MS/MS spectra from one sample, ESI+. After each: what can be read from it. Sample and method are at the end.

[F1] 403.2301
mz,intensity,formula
60.0560,10,
70.0655,22,C4H8N+
72.0811,98,C4H10N+
84.0812,9,C5H10N+
86.0967,13,C5H12N+
90.0367,7,
91.8930,8,
112.0875,8,C5H10N3+
115.0867,9,C5H11N2O+
142.0978,28,C6H12N3O+
144.1021,18,C7H14NO2+
158.0926,20,C6H12N3O2+
175.1192,54,C6H15N4O2+
211.1080,11,C10H15N2O3+ (C6H16N4O3 lost)
257.1619,13,C11H21N4O3+ (C5H10N2O3 lost)
385.2192,7,C16H29N6O5+ (H2O lost)
403.2295,100,C16H31N6O6+ (precursor)
Annotation: Ion C16H31N6O6+, likely [M+H]+ of C16H30N6O6; structure open. Likely class: Polypeptides. Observed at 0.5 min.

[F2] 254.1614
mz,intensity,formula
70.0655,6,C4H8N+ (C7H12N4O2 lost)
98.0603,3,
110.0714,5,C5H8N3+ (C6H12N2O2 lost)
120.0808,6,C8H10N+ (C3H10N4O2 lost)
121.0844,12,
167.1184,9,C9H15N2O+ (C2H5N3O lost)
194.1288,14,C10H16N3O+ (CH4N2O lost)
195.1130,100,C10H15N2O2+ (CH5N3 lost)
208.0971,4,
208.1444,4,
236.0750,3,
236.1235,3,
237.1350,6,C11H17N4O2+ (NH3 lost)
254.1615,99,C11H20N5O2+ (precursor)
Annotation: Composition C11H20N5O2+; not identified further. Likely class: Carboxylic acids and derivatives. Observed at 0.4 min.

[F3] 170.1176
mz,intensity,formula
58.0656,2,
67.0546,5,C5H7+ (C4H9NO2 lost)
69.0702,4,C5H9+ (C4H7NO2 lost)
70.0655,4,
76.0759,4,
82.0655,2,
94.0649,2,
95.0493,24,C6H7O+ (C3H9NO lost)
96.0807,3,C6H10N+ (C3H6O2 lost)
98.0967,3,C6H12N+ (C3H4O2 lost)
112.0476,1,
112.0754,2,C6H10NO+ (C3H6O lost)
113.0596,2,C6H9O2+ (C3H7N lost)
124.0759,27,C7H10NO+ (C2H6O lost)
126.0915,5,
127.0866,3,
142.0862,5,C7H12NO2+ (C2H4 lost)
142.1229,4,C8H16NO+ (CO lost)
152.0701,3,
152.1070,8,C9H14NO+ (H2O lost)
156.0291,3,
170.1177,100,C9H16NO2+ (precursor)
Annotation: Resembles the [M+H-2H2O]+ spectrum of pantothenic acid (CC(C)(CO)C(O)C(O)=NCCC(=O)O, m/z 184.0968); the precursor differs by +H2 -O. (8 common, 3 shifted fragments) Ion formula C9H16NO2+. Treat the relationship as a lead only. Observed at 0.5 min.

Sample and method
Organism or sample type: Homo sapiens
Acquired on: Q Exactive
Study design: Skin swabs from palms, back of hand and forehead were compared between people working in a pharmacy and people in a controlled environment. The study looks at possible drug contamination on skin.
Material: skin swab
Data set: Pharm vs Control Skin study
